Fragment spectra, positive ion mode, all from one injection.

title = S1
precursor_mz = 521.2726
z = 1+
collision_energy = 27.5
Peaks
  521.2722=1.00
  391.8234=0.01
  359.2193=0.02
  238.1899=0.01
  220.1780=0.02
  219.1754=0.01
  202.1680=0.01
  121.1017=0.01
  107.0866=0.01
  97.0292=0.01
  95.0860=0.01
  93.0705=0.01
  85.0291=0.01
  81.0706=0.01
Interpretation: Composition C26H42NaO9+; not identified further. (p = 0.90).
Peaks:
  m/z 521.2722 C26H42NaO9+ (precursor)
  m/z 359.2193 C20H32NaO4+ (C6H10O5 lost)
  m/z 219.1754 C15H23O+
  m/z 121.1017 C9H13+
  m/z 97.0292 C5H5O2+
  m/z 95.0860 C7H11+
  m/z 93.0705 C7H9+
  m/z 85.0291 C4H5O2+
  m/z 81.0706 C6H9+

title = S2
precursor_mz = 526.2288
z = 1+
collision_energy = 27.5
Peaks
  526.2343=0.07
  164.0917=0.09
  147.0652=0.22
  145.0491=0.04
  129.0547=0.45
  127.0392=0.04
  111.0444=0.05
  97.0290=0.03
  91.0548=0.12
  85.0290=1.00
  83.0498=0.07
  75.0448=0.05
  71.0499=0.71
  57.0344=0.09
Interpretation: C25H36NO11+; most likely C25H32O11 as [M+NH4]+. No structure assigned. (p = 0.95).
Peaks:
  m/z 526.2343 C25H36NO11+ (precursor)
  m/z 164.0917 C6H14NO4+
  m/z 147.0652 C6H11O4+
  m/z 145.0491 C6H9O4+
  m/z 129.0547 C6H9O3+
  m/z 111.0444 C6H7O2+
  m/z 91.0548 C7H7+
  m/z 85.0290 C4H5O2+
  m/z 83.0498 C5H7O+
  m/z 75.0448 C3H7O2+
  m/z 71.0499 C4H7O+
  m/z 57.0344 C3H5O+

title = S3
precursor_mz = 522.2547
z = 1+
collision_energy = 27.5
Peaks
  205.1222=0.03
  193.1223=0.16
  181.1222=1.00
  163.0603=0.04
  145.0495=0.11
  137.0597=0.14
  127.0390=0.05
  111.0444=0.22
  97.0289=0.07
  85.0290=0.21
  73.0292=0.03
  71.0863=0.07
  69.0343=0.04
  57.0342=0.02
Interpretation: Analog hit: Orcinol gentiobioside | Cc1cc(O)cc(OC2OC(COC3OC(CO)C(O)C(O)C3O)C(O)C(O)C2O)c1 | [M+NH4]+ | delta +56.0626 | +C4H8. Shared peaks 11, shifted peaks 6. Ion C23H40NO12+, neutral C23H36O12. The scaffold is a hypothesis.
Peaks:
  m/z 205.1222 C13H17O2+
  m/z 181.1222 C11H17O2+
  m/z 163.0603 C6H11O5+
  m/z 145.0495 C6H9O4+
  m/z 127.0390 C6H7O3+
  m/z 97.0289 C5H5O2+
  m/z 85.0290 C4H5O2+
  m/z 69.0343 C4H5O+
  m/z 57.0342 C3H5O+

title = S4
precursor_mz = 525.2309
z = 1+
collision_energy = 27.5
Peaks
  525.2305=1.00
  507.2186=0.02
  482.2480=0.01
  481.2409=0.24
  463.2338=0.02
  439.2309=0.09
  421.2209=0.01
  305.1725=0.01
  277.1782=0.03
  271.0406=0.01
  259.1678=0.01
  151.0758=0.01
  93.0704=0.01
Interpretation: C24H38NaO11+; most likely C24H38O11 as [M+Na]+. No structure assigned. Class: Prenol lipids. (p = 0.98).
Peaks:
  m/z 525.2305 C24H38NaO11+ (precursor)
  m/z 481.2409 C23H38NaO9+ (CO2 lost)
  m/z 439.2309 C21H36NaO8+ (C3H2O3 lost)
  m/z 421.2209 C21H34NaO7+ (C3H4O4 lost)
  m/z 277.1782 C15H26NaO3+
  m/z 151.0758 C9H11O2+

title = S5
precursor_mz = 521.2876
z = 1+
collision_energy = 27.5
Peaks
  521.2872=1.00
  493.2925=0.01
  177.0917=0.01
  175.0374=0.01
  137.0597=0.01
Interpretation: Composition C30H42NaO6+; not identified further. (p = 0.93).
Peaks:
  m/z 521.2872 C30H42NaO6+ (precursor)
  m/z 493.2925 C29H42NaO5+ (CO lost)
  m/z 177.0917 C11H13O2+
  m/z 175.0374 C8H8NaO3+
  m/z 137.0597 C8H9O2+

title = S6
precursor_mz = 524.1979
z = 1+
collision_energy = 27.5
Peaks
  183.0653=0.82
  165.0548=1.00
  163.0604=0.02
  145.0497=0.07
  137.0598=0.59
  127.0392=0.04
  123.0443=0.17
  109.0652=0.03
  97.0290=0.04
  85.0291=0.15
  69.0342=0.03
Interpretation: C21H34NO14+; most likely C21H30O14 as [M+NH4]+. No structure assigned. Class: Organooxygen compounds. (p = 0.96).
Peaks:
  m/z 183.0653 C9H11O4+
  m/z 165.0548 C9H9O3+
  m/z 145.0497 C6H9O4+
  m/z 137.0598 C8H9O2+
  m/z 127.0392 C6H7O3+
  m/z 123.0443 C7H7O2+
  m/z 97.0290 C5H5O2+
  m/z 85.0291 C4H5O2+
Chance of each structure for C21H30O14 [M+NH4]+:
  Perseitol Heptaacetate, CC(=O)OCC(OC(C)=O)C(OC(C)=O)C(OC(C)=O)C(OC(C)=O)C(COC(C)=O)OC(C)=O 0.14
  not listed 0.86

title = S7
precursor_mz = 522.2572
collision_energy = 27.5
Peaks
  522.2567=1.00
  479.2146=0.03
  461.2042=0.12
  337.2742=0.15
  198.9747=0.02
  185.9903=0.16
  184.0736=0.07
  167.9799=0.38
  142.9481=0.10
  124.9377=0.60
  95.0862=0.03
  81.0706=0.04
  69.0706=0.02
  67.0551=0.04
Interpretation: Unknown.

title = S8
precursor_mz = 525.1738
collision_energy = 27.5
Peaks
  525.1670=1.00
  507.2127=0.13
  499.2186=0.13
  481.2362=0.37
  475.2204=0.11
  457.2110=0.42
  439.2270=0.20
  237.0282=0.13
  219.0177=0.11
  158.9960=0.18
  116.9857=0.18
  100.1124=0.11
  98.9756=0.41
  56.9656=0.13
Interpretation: Not annotated.

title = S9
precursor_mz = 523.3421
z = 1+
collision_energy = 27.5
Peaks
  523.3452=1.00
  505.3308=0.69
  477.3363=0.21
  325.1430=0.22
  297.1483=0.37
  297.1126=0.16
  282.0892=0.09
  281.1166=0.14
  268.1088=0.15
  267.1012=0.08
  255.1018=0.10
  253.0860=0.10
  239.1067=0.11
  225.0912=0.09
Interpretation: Composition C33H47O5+; not identified further. (p = 0.92).
Peaks:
  m/z 523.3452 C33H47O5+ (precursor)
  m/z 505.3308 C33H45O4+ (H2O lost)
  m/z 477.3363 C32H45O3+ (CH2O2 lost)
  m/z 325.1430 C20H21O4+ (C13H26O lost)
  m/z 297.1483 C19H21O3+
  m/z 297.1126 C18H17O4+
  m/z 282.0892 C17H14O4+•
  m/z 281.1166 C18H17O3+
  m/z 268.1088 C17H16O3+•
  m/z 267.1012 C17H15O3+
  m/z 255.1018 C16H15O3+
  m/z 253.0860 C16H13O3+
  m/z 239.1067 C16H15O2+
  m/z 225.0912 C15H13O2+

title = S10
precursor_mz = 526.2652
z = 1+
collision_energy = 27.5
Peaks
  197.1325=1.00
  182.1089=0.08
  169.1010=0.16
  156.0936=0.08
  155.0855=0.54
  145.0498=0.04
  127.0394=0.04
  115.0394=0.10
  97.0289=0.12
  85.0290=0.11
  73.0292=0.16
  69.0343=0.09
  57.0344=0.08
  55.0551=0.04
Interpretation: C26H40NO10+; most likely C26H36O10 as [M+NH4]+. No structure assigned. (p = 0.94).
Peaks:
  m/z 197.1325 C15H17+
  m/z 169.1010 C13H13+
  m/z 155.0855 C12H11+
  m/z 115.0394 C5H7O3+
  m/z 97.0289 C5H5O2+
  m/z 85.0290 C4H5O2+
  m/z 73.0292 C3H5O2+
  m/z 69.0343 C4H5O+
  m/z 57.0344 C3H5O+

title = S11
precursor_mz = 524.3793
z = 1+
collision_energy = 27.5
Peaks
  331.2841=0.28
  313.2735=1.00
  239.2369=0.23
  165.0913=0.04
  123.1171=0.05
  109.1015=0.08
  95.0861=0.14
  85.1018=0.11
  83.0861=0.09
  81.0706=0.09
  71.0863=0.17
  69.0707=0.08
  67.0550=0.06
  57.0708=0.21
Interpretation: C26H54NO9+; most likely C26H50O9 as [M+NH4]+. No structure assigned. (p = 0.95).
Peaks:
  m/z 331.2841 C19H39O4+ (C7H15NO5 lost)
  m/z 313.2735 C19H37O3+
  m/z 239.2369 C16H31O+
  m/z 165.0913 C10H13O2+
  m/z 123.1171 C9H15+
  m/z 109.1015 C8H13+
  m/z 95.0861 C7H11+
  m/z 85.1018 C6H13+
  m/z 83.0861 C6H11+
  m/z 81.0706 C6H9+
  m/z 71.0863 C5H11+
  m/z 69.0707 C5H9+
  m/z 67.0550 C5H7+
  m/z 57.0708 C4H9+

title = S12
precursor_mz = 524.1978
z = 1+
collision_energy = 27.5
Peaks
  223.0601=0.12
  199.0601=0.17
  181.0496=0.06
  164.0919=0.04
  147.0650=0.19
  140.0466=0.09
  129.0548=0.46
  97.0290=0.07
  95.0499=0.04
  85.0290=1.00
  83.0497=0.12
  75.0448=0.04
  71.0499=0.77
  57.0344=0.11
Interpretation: C21H34NO14+; most likely C21H30O14 as [M+NH4]+. No structure assigned. Class: Tannins. (p = 0.95).
Peaks:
  m/z 223.0601 C11H11O5+
  m/z 199.0601 C9H11O5+
  m/z 181.0496 C9H9O4+
  m/z 147.0650 C6H11O4+
  m/z 129.0548 C6H9O3+
  m/z 97.0290 C5H5O2+
  m/z 85.0290 C4H5O2+
  m/z 83.0497 C5H7O+
  m/z 71.0499 C4H7O+
  m/z 57.0344 C3H5O+

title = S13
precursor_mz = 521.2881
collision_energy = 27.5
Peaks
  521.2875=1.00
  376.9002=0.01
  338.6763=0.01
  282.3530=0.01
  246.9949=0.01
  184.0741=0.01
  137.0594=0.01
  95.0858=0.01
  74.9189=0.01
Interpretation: No annotation.

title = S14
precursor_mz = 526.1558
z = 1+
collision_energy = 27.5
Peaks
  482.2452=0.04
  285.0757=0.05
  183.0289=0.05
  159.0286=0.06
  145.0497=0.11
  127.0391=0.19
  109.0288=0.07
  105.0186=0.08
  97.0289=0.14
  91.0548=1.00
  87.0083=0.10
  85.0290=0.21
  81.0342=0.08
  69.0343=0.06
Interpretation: C23H28NO13+; most likely C23H24O13 as [M+NH4]+. No structure assigned. (p = 0.99).
Peaks:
  m/z 285.0757 C16H13O5+
  m/z 183.0289 C8H7O5+
  m/z 159.0286 C6H7O5+
  m/z 145.0497 C6H9O4+
  m/z 127.0391 C6H7O3+
  m/z 109.0288 C6H5O2+
  m/z 105.0186 C3H5O4+
  m/z 97.0289 C5H5O2+
  m/z 91.0548 C7H7+
  m/z 87.0083 C3H3O3+
  m/z 85.0290 C4H5O2+
  m/z 81.0342 C5H5O+
  m/z 69.0343 C4H5O+

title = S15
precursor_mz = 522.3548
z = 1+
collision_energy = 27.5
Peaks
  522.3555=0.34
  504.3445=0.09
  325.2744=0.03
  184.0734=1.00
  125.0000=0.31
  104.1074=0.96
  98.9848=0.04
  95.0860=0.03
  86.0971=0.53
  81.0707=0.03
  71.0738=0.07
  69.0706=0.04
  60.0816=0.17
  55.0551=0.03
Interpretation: lysophosphatidylcholine; LPC 18:1; C26H52NO7P; [M+H]+. The chain is known only by its carbons and double bonds.
Peaks:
  m/z 522.3555 C26H53NO7P+ (precursor)
  m/z 504.3445 C26H51NO6P+ (H2O lost)
  m/z 184.0734 C5H15NO4P+
  m/z 125.0000 C2H6O4P+
  m/z 104.1074 C5H14NO+
  m/z 98.9848 H4O4P+
  m/z 86.0971 C5H12N+
  m/z 60.0816 C3H10N+

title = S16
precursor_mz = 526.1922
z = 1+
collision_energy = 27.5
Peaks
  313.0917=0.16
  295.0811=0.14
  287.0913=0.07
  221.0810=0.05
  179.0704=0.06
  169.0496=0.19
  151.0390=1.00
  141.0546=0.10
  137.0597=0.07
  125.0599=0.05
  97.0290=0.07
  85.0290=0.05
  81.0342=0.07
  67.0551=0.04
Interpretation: C24H32NO12+; most likely C24H28O12 as [M+NH4]+. No structure assigned. Class: Tannins. (p = 0.96).
Peaks:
  m/z 313.0917 C14H17O8+
  m/z 295.0811 C14H15O7+
  m/z 287.0913 C16H15O5+
  m/z 221.0810 C12H13O4+
  m/z 179.0704 C10H11O3+
  m/z 169.0496 C8H9O4+
  m/z 151.0390 C8H7O3+
  m/z 141.0546 C7H9O3+
  m/z 137.0597 C8H9O2+
  m/z 125.0599 C7H9O2+
  m/z 97.0290 C5H5O2+
  m/z 85.0290 C4H5O2+
  m/z 81.0342 C5H5O+
  m/z 67.0551 C5H7+

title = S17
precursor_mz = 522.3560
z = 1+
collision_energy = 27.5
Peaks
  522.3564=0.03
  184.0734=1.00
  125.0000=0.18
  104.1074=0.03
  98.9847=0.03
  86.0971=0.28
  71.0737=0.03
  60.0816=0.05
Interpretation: Level 3: LPC 18:1 | C26H52NO7P | [M+H]+.
Peaks:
  m/z 522.3564 C26H53NO7P+ (precursor)
  m/z 184.0734 C5H15NO4P+
  m/z 125.0000 C2H6O4P+
  m/z 86.0971 C5H12N+
  m/z 60.0816 C3H10N+

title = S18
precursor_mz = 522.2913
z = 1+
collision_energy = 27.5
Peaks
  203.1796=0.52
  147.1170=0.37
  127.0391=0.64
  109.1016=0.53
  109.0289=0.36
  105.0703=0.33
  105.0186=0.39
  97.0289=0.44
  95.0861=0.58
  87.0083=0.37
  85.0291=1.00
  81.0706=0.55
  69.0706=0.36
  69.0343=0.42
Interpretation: C24H44NO11+; most likely C24H40O11 as [M+NH4]+. No structure assigned. Class: Prenol lipids. (p = 0.98).
Peaks:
  m/z 203.1796 C15H23+
  m/z 147.1170 C11H15+
  m/z 127.0391 C6H7O3+
  m/z 109.1016 C8H13+
  m/z 109.0289 C6H5O2+
  m/z 105.0703 C8H9+
  m/z 105.0186 C3H5O4+
  m/z 97.0289 C5H5O2+
  m/z 95.0861 C7H11+
  m/z 87.0083 C3H3O3+
  m/z 85.0291 C4H5O2+
  m/z 81.0706 C6H9+
  m/z 69.0706 C5H9+
  m/z 69.0343 C4H5O+

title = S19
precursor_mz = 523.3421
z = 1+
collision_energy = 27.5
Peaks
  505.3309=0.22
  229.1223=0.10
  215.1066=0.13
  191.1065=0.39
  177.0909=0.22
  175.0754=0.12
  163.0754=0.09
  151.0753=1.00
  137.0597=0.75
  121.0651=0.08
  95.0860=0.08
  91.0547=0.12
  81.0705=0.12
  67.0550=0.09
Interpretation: Composition C33H47O5+; not identified further. (p = 0.94).
Peaks:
  m/z 505.3309 C33H45O4+ (H2O lost)
  m/z 229.1223 C15H17O2+
  m/z 215.1066 C14H15O2+
  m/z 191.1065 C12H15O2+
  m/z 177.0909 C11H13O2+
  m/z 175.0754 C11H11O2+
  m/z 163.0754 C10H11O2+
  m/z 151.0753 C9H11O2+
  m/z 137.0597 C8H9O2+
  m/z 121.0651 C8H9O+
  m/z 95.0860 C7H11+
  m/z 91.0547 C7H7+
  m/z 81.0705 C6H9+
  m/z 67.0550 C5H7+

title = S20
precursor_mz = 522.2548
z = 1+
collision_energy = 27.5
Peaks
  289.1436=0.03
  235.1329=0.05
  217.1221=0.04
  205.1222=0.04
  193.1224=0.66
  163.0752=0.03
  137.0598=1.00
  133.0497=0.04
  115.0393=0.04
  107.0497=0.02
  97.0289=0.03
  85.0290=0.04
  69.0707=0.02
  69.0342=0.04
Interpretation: C23H40NO12+; most likely C23H36O12 as [M+NH4]+. No structure assigned. (p = 0.81).
Peaks:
  m/z 235.1329 C14H19O3+
  m/z 193.1224 C12H17O2+
  m/z 137.0598 C8H9O2+
  m/z 115.0393 C5H7O3+
Chance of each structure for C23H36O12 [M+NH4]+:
  CCCCC1OC(=O)C2C=CCC(OC3OC(COC4OCC(O)(CO)C4O)C(O)C(O)C3O)C12 0.10
  CCCCC1OC(=O)C2=CCCC(OC3OC(COC4OCC(O)(CO)C4O)C(O)C(O)C3O)C21 0.07
  CCCCCc1cc(OC2OC(COC3OCC(O)C(O)C3O)C(O)C(O)C2O)cc(OC)c1O 0.03
  not listed 0.80

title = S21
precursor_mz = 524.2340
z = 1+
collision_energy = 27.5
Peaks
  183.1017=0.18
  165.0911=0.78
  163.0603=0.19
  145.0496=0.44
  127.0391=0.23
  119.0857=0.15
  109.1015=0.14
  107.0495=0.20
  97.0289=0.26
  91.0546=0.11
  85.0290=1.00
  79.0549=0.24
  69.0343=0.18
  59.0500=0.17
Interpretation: C22H38NO13+; most likely C22H34O13 as [M+NH4]+. No structure assigned. (p = 0.99).
Peaks:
  m/z 183.1017 C10H15O3+
  m/z 165.0911 C10H13O2+
  m/z 163.0603 C6H11O5+
  m/z 145.0496 C6H9O4+
  m/z 127.0391 C6H7O3+
  m/z 119.0857 C9H11+
  m/z 109.1015 C8H13+
  m/z 107.0495 C7H7O+
  m/z 97.0289 C5H5O2+
  m/z 91.0546 C7H7+
  m/z 85.0290 C4H5O2+
  m/z 79.0549 C6H7+
  m/z 69.0343 C4H5O+
  m/z 59.0500 C3H7O+

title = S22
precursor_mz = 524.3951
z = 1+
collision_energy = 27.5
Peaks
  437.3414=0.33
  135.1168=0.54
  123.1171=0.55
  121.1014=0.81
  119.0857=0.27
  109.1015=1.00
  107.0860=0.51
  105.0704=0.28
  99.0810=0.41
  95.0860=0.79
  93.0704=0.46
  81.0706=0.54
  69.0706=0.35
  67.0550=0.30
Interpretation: Tentative composition C30H54NO6+. (p = 0.84).
Peaks:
  m/z 135.1168 C10H15+
  m/z 123.1171 C9H15+
  m/z 121.1014 C9H13+
  m/z 119.0857 C9H11+
  m/z 109.1015 C8H13+
  m/z 107.0860 C8H11+
  m/z 105.0704 C8H9+
  m/z 99.0810 C6H11O+
  m/z 95.0860 C7H11+
  m/z 93.0704 C7H9+
  m/z 81.0706 C6H9+
  m/z 69.0706 C5H9+
  m/z 67.0550 C5H7+

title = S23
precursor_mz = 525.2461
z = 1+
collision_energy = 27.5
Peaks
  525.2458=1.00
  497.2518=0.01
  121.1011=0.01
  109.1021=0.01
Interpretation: Composition C28H38NaO8+; not identified further. (p = 0.94).
Peaks:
  m/z 525.2458 C28H38NaO8+ (precursor)
  m/z 497.2518 C27H38NaO7+ (CO lost)
  m/z 121.1011 C9H13+
  m/z 109.1021 C8H13+
Chance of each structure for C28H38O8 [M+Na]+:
  COC12CCC3(C)C(c4ccoc4)OC4(C(C)C)CC3C13OC1(O)C(C)=CC(C)(C)C(O2)C1(O)C3O4 0.14
  not listed 0.86

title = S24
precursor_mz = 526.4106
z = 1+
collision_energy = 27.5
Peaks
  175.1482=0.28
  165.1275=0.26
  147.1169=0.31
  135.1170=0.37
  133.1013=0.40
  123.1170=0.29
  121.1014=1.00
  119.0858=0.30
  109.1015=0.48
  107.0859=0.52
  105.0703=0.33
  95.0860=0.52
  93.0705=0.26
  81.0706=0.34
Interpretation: C30H56NO6+; most likely C30H52O6 as [M+NH4]+. No structure assigned. (p = 0.93).
Peaks:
  m/z 175.1482 C13H19+
  m/z 165.1275 C11H17O+
  m/z 147.1169 C11H15+
  m/z 135.1170 C10H15+
  m/z 133.1013 C10H13+
  m/z 123.1170 C9H15+
  m/z 121.1014 C9H13+
  m/z 119.0858 C9H11+
  m/z 109.1015 C8H13+
  m/z 107.0859 C8H11+
  m/z 105.0703 C8H9+
  m/z 95.0860 C7H11+
  m/z 93.0705 C7H9+
  m/z 81.0706 C6H9+

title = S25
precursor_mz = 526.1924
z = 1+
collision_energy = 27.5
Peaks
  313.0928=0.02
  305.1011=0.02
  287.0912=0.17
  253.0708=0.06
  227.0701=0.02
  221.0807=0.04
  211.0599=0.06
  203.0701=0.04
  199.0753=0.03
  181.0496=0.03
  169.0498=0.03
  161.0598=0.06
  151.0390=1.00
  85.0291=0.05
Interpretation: C24H32NO12+; most likely C24H28O12 as [M+NH4]+. No structure assigned. Class: Tannins. (p = 0.98).
Peaks:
  m/z 287.0912 C16H15O5+
  m/z 253.0708 C12H13O6+
  m/z 221.0807 C12H13O4+
  m/z 211.0599 C10H11O5+
  m/z 203.0701 C12H11O3+
  m/z 161.0598 C10H9O2+
  m/z 151.0390 C8H7O3+
  m/z 85.0291 C4H5O2+

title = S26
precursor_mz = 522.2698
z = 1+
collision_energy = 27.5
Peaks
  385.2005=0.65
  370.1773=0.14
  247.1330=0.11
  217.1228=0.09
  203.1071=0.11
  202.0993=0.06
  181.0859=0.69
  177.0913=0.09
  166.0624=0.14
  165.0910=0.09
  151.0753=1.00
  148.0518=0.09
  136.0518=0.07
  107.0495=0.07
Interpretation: C27H40NO9+; most likely C27H36O9 as [M+NH4]+. No structure assigned. (p = 1.00).
Peaks:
  m/z 385.2005 C23H29O5+ (C4H11NO4 lost)
  m/z 370.1773 C22H26O5+•
  m/z 247.1330 C15H19O3+
  m/z 217.1228 C14H17O2+
  m/z 203.1071 C13H15O2+
  m/z 181.0859 C10H13O3+
  m/z 177.0913 C11H13O2+
  m/z 166.0624 C9H10O3+•
  m/z 165.0910 C10H13O2+
  m/z 151.0753 C9H11O2+
  m/z 107.0495 C7H7O+
Chance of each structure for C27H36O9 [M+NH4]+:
  COc1ccc(CC(COC(C)=O)C(COC(C)=O)Cc2cc(OC)c(OC)c(OC)c2)cc1OC 0.50
  not listed 0.50

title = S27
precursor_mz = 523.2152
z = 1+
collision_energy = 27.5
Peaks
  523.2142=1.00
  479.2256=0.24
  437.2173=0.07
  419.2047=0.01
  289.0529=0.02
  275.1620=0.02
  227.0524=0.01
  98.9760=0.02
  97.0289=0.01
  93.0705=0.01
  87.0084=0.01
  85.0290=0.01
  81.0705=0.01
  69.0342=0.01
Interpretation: C24H36NaO11+; most likely C24H36O11 as [M+Na]+. No structure assigned. (p = 0.92).
Peaks:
  m/z 523.2142 C24H36NaO11+ (precursor)
  m/z 479.2256 C23H36NaO9+ (CO2 lost)
  m/z 437.2173 C23H33O8+ (CH3NaO3 lost)
  m/z 289.0529 C9H14NaO9+
  m/z 275.1620 C15H24NaO3+
  m/z 227.0524 C8H12NaO6+
  m/z 97.0289 C5H5O2+
  m/z 93.0705 C7H9+
  m/z 85.0290 C4H5O2+
  m/z 81.0705 C6H9+

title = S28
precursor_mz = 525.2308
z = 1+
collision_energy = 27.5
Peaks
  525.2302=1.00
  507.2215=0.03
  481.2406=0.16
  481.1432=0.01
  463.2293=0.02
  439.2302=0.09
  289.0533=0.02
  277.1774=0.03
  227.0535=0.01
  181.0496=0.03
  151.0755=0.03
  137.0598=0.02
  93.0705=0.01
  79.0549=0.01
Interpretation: C24H38NaO11+; most likely C24H38O11 as [M+Na]+. No structure assigned. (p = 0.93).
Peaks:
  m/z 525.2302 C24H38NaO11+ (precursor)
  m/z 507.2215 C24H36NaO10+ (H2O lost)
  m/z 481.2406 C23H38NaO9+ (CO2 lost)
  m/z 463.2293 C23H36NaO8+ (CH2O3 lost)
  m/z 439.2302 C21H36NaO8+ (C3H2O3 lost)
  m/z 289.0533 C9H14NaO9+
  m/z 277.1774 C15H26NaO3+
  m/z 227.0535 C8H12NaO6+
  m/z 181.0496 C9H9O4+
  m/z 151.0755 C9H11O2+
  m/z 137.0598 C8H9O2+
  m/z 93.0705 C7H9+
  m/z 79.0549 C6H7+

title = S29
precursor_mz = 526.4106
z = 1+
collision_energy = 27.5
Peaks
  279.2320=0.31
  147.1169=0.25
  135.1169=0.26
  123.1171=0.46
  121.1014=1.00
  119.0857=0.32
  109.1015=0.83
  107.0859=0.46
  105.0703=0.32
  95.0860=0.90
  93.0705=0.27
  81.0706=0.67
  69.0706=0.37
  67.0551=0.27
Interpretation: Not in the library, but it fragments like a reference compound (C=C(C)C1CCC2(C(=O)OCC(N)(CO)CO)CCC3(C)C(CCC4C5(C)CCC(OC(C)=O)C(C)(C)C5CCC43C)C12) offset by -76.0313 = -C6H4. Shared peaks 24, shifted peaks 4. Likely C30H55NO6, observed as [M+H]+. The link is tentative.
Peaks:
  m/z 147.1169 C11H15+
  m/z 135.1169 C10H15+
  m/z 123.1171 C9H15+
  m/z 121.1014 C9H13+
  m/z 119.0857 C9H11+
  m/z 109.1015 C8H13+
  m/z 107.0859 C8H11+
  m/z 105.0703 C8H9+
  m/z 95.0860 C7H11+
  m/z 93.0705 C7H9+
  m/z 81.0706 C6H9+
  m/z 69.0706 C5H9+
  m/z 67.0551 C5H7+

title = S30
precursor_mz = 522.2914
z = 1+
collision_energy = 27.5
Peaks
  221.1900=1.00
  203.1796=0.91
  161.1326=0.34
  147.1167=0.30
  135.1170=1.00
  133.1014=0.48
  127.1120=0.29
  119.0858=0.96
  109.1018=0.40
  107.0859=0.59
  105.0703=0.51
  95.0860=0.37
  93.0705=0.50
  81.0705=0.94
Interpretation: C24H44NO11+; most likely C24H40O11 as [M+NH4]+. No structure assigned. (p = 0.94).
Peaks:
  m/z 221.1900 C15H25O+
  m/z 203.1796 C15H23+
  m/z 161.1326 C12H17+
  m/z 147.1167 C11H15+
  m/z 135.1170 C10H15+
  m/z 133.1014 C10H13+
  m/z 127.1120 C8H15O+
  m/z 119.0858 C9H11+
  m/z 109.1018 C8H13+
  m/z 107.0859 C8H11+
  m/z 105.0703 C8H9+
  m/z 95.0860 C7H11+
  m/z 93.0705 C7H9+
  m/z 81.0705 C6H9+

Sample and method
Organism listed for the study: Ardisia japonica
Instrument: Q Exactive
Dataset: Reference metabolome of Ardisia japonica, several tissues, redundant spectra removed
